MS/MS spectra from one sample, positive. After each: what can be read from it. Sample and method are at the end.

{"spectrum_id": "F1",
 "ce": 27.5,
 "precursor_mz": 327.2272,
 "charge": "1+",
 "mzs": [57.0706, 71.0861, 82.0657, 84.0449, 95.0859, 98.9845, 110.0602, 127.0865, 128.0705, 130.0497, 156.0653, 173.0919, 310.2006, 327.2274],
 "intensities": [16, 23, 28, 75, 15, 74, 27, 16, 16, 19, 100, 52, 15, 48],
 "annotation": ["C4H9+", "C5H11+", "C5H8N+", "C4H6NO+", "C7H11+", "", "C6H8NO+", "C6H11N2O+", "C6H10NO2+", "C5H8NO3+", "C7H10NO3+", "C7H13N2O3+", "C17H28NO4+ (NH3 lost)", "C17H31N2O4+ precursor"]}
-> The ion is C17H31N2O4+. Likely class: Carboxylic acids and derivatives. Confidence 0.91.

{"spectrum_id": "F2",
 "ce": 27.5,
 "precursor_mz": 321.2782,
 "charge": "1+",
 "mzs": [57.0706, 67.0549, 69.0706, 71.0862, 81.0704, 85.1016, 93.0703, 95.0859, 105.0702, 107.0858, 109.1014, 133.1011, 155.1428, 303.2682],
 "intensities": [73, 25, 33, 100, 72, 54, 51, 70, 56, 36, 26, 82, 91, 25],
 "annotation": ["C4H9+", "C5H7+", "C5H9+", "C5H11+", "C6H9+", "C6H13+", "C7H9+", "C7H11+", "C8H9+", "C8H11+", "C8H13+", "C10H13+", "C10H19O+", "C21H35O+ (H2O lost)"]}
-> The ion is C21H37O2+. Confidence 0.99.

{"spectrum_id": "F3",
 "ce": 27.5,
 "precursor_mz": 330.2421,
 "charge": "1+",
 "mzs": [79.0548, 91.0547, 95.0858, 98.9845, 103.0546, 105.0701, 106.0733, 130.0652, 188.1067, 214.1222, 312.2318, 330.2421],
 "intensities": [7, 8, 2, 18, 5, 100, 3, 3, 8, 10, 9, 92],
 "annotation": ["C6H7+", "C7H7+", "", "", "C8H7+", "C8H9+", "", "", "C12H14NO+", "C14H16NO+", "C21H30NO+ (H2O lost)", "C21H32NO2+ precursor"]}
-> The ion is C21H32NO2+. Confidence 0.97.

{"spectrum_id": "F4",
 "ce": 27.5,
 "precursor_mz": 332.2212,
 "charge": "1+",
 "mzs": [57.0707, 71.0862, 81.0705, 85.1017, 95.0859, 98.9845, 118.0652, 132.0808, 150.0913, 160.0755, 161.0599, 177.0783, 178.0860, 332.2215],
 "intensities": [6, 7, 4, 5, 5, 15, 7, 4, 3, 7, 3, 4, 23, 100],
 "annotation": ["C4H9+", "C5H11+", "C6H9+", "C6H13+", "C7H11+", "", "C8H8N+", "C9H10N+", "C9H12NO+", "C10H10NO+", "C10H9O2+", "C10H11NO2+•", "C10H12NO2+", "C20H30NO3+ precursor"]}
-> The ion is C20H30NO3+. Confidence 0.99.

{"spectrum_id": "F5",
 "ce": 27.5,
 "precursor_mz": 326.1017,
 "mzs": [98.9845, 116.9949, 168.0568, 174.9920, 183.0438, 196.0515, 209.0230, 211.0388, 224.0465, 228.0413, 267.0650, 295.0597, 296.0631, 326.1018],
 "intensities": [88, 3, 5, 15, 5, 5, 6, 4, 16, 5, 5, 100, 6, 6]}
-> Unknown.

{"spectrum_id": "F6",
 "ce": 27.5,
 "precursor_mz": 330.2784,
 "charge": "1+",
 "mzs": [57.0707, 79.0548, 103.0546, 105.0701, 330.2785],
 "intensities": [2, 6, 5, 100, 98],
 "annotation": ["", "C6H7+", "C8H7+", "C8H9+", "C22H36NO+ precursor"]}
-> The ion is C22H36NO+. Confidence 1.00.

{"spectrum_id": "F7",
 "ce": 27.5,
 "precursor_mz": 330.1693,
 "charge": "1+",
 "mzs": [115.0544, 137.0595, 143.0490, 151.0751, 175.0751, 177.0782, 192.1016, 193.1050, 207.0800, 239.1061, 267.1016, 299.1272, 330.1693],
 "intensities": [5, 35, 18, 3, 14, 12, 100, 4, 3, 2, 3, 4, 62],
 "annotation": ["C9H7+", "C8H9O2+", "C10H7O+", "C9H11O2+", "C11H11O2+", "C10H11NO2+•", "C11H14NO2+", "", "", "C16H15O2+ (C3H9NO2 lost)", "C17H15O3+ (C2H9NO lost)", "C18H19O4+ (CH5N lost)", "C19H24NO4+ precursor"]}
-> Level 2: Reticuline | C19H23NO4 | [M+H]+ | COc1ccc(CC2c3cc(O)c(OC)cc3CCN2C)cc1O. Belongs to Organoheterocyclic compounds / Isoquinolines and derivatives.

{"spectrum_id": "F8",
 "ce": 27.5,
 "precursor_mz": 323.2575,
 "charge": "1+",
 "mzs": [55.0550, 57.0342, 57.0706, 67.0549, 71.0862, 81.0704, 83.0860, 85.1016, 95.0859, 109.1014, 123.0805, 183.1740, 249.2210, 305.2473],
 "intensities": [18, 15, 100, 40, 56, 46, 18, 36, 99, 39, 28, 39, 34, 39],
 "annotation": ["C4H7+", "C3H5O+", "C4H9+", "C5H7+", "C5H11+", "C6H9+", "C6H11+", "C6H13+", "C7H11+", "C8H13+", "C8H11O+", "C12H23O+", "C17H29O+ (C3H6O2 lost)", "C20H33O2+ (H2O lost)"]}
-> The ion is C20H35O3+. Confidence 0.98.

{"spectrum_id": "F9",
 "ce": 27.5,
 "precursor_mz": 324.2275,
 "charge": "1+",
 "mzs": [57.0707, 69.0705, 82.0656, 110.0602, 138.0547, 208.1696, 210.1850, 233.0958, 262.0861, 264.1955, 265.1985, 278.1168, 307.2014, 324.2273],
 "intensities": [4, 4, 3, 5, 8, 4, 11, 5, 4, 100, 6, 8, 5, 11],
 "annotation": ["", "", "", "C6H8NO+", "C7H8NO2+", "C13H22NO+", "C13H24NO+", "", "", "C16H26NO2+ (CH4N2O lost)", "", "", "C17H27N2O3+ (NH3 lost)", "C17H30N3O3+ precursor"]}
-> Tentative composition C17H30N3O3+. Confidence 0.59.

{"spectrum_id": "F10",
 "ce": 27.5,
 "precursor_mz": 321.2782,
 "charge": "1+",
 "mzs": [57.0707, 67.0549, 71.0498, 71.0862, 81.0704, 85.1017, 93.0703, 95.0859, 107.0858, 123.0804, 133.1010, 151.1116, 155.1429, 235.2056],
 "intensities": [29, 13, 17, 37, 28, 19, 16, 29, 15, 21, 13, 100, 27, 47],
 "annotation": ["C4H9+", "C5H7+", "C4H7O+", "C5H11+", "C6H9+", "C6H13+", "C7H9+", "C7H11+", "C8H11+", "C8H11O+", "C10H13+", "C10H15O+", "C10H19O+", "C16H27O+ (C5H10O lost)"]}
-> The ion is C21H37O2+. Confidence 0.99.

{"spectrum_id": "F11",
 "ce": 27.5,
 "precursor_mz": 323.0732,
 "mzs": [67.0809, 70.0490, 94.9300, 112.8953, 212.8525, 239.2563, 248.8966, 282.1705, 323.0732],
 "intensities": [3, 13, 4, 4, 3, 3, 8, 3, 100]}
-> Unassigned.

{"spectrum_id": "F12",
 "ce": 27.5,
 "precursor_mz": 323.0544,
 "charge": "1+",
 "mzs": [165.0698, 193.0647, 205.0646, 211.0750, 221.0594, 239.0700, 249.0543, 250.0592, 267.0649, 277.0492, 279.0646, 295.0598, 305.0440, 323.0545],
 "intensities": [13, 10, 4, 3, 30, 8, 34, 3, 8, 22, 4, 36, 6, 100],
 "annotation": ["", "C14H9O+", "C15H9O+", "", "C15H9O2+", "C15H11O3+ (C3O3 lost)", "C16H9O3+ (C2H2O3 lost)", "", "C16H11O4+ (C2O2 lost)", "C17H9O4+ (CH2O2 lost)", "C17H11O4+ (CO2 lost)", "C17H11O5+ (CO lost)", "", "C18H11O6+ precursor"]}
-> Ion C18H11O6+, likely [M+H]+ of C18H10O6; structure open. Confidence 0.92.

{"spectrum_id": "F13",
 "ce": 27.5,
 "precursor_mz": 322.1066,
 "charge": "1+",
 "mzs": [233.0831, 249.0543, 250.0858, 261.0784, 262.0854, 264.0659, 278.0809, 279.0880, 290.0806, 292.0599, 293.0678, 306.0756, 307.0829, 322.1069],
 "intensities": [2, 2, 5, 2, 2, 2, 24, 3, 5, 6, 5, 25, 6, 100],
 "annotation": ["", "C16H9O3+ (C3H7NO lost)", "C16H12NO2+ (C3H4O2 lost)", "", "", "C16H10NO3+ (C3H6O lost)", "C17H12NO3+ (C2H4O lost)", "", "C18H12NO3+ (CH4O lost)", "C17H10NO4+ (C2H6 lost)", "C17H11NO4+•", "C18H12NO4+ (CH4 lost)", "", "C19H16NO4+ precursor"]}
-> The ion is C19H16NO4+. Confidence 0.95.

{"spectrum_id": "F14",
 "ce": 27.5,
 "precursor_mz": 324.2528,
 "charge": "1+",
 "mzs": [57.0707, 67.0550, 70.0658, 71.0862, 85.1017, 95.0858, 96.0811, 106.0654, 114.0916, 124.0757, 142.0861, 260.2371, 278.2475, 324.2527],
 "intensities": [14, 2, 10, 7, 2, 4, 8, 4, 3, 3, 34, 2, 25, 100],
 "annotation": ["C4H9+", "C5H7+", "C4H8N+", "C5H11+", "C6H13+", "C7H11+", "C6H10N+", "C7H8N+", "C6H12NO+", "C7H10NO+", "C7H12NO2+", "C18H30N+ (CH2O2 + H2O lost)", "C18H32NO+ (CH2O2 lost)", "C19H34NO3+ precursor"]}
-> The ion is C19H34NO3+. Confidence 0.99.

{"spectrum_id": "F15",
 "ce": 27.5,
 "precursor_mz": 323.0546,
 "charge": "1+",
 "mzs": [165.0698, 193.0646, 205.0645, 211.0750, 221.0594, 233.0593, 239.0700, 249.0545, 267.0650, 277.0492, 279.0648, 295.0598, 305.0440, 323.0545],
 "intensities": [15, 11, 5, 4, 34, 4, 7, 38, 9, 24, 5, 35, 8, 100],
 "annotation": ["", "C14H9O+", "C15H9O+", "", "C15H9O2+", "C16H9O2+ (C2H2O4 lost)", "C15H11O3+ (C3O3 lost)", "C16H9O3+ (C2H2O3 lost)", "C16H11O4+ (C2O2 lost)", "C17H9O4+ (CH2O2 lost)", "C17H11O4+ (CO2 lost)", "C17H11O5+ (CO lost)", "", "C18H11O6+ precursor"]}
-> Ion C18H11O6+, likely [M+H]+ of C18H10O6; structure open. Confidence 0.92.

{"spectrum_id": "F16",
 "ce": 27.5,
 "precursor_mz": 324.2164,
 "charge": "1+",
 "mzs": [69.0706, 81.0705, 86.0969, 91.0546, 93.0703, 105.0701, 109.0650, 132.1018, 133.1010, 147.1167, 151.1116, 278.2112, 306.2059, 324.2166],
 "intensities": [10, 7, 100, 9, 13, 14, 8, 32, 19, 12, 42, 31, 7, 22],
 "annotation": ["C5H9+", "C6H9+", "C5H12N+", "C7H7+", "C7H9+", "C8H9+", "C7H9O+", "C6H14NO2+", "C10H13+", "C11H15+", "C10H15O+", "C17H28NO2+ (CH2O2 lost)", "C18H28NO3+ (H2O lost)", "C18H30NO4+ precursor"]}
-> Level 2: JA-L-Ile | C18H29NO4 | [M+H]+ | CCC=CCC1C(=O)CCC1CC(=O)NC(C(=O)O)C(C)CC Regioisomers cannot be ruled out by MS2. Belongs to Organic acids and derivatives / Carboxylic acids and derivatives.

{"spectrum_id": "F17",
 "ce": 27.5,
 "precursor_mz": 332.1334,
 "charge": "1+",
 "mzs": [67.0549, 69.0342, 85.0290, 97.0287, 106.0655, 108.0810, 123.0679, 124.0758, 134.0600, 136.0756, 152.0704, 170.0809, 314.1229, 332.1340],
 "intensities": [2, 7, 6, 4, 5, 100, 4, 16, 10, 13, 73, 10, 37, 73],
 "annotation": ["", "C4H5O+", "C4H5O2+", "", "C7H8N+", "C7H10N+", "", "C7H10NO+", "C8H8NO+", "C8H10NO+", "C8H10NO2+", "C8H12NO3+", "C14H20NO7+ (H2O lost)", "C14H22NO8+ precursor"]}
-> The ion is C14H22NO8+. Likely class: Pyridines and derivatives. Confidence 1.00.

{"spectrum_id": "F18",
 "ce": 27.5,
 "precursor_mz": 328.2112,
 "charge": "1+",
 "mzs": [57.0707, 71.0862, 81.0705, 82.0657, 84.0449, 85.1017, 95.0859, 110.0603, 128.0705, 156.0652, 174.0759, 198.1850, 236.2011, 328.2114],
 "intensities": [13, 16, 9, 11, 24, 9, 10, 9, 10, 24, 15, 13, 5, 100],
 "annotation": ["C4H9+", "C5H11+", "C6H9+", "C5H8N+", "C4H6NO+", "C6H13+", "C7H11+", "C6H8NO+", "C6H10NO2+", "C7H10NO3+", "C7H12NO4+", "C12H24NO+", "C15H26NO+ (C2H4O4 lost)", "C17H30NO5+ precursor"]}
-> The ion is C17H30NO5+. Likely class: Carboxylic acids and derivatives. Confidence 0.99.

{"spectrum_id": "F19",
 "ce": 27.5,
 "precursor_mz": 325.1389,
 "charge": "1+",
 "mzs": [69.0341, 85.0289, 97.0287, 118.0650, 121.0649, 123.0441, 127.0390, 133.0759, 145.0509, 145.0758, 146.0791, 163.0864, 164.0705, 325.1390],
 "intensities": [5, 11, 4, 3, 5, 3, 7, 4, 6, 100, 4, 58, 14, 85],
 "annotation": ["C4H5O+", "C4H5O2+", "", "", "C8H9O+", "", "C6H7O3+", "C8H9N2+", "", "C9H9N2+", "", "C9H11N2O+", "C9H10NO2+", "C15H21N2O6+ precursor"]}
-> Ion C15H21N2O6+, likely [M+H]+ of C15H20N2O6; structure open. Likely class: Organooxygen compounds. Confidence 0.96.
Chance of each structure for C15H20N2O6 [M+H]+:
  14% Cc1ccc2nc(COC3OC(CO)C(O)C(O)C3O)[nH]c2c1 (in silico)
  86% other

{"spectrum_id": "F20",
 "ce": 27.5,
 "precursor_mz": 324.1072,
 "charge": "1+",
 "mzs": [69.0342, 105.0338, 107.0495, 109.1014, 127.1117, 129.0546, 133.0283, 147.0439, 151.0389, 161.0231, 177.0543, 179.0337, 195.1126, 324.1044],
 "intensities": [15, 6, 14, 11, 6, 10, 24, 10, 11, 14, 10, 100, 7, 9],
 "annotation": ["C4H5O+", "C7H5O+", "C7H7O+", "C8H13+", "", "C6H9O3+", "C8H5O2+", "C9H7O2+", "C8H7O3+", "C9H5O3+", "C10H9O3+", "C9H7O4+", "", "C15H18NO7+ precursor"]}
-> The ion is C15H18NO7+. Confidence 0.99.

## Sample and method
Species named by the depositors: Houttuynia cordata
Mass spectrometer: Q Exactive
Data set: Reference metabolome of Houttuynia cordata, several tissues, redundant spectra removed
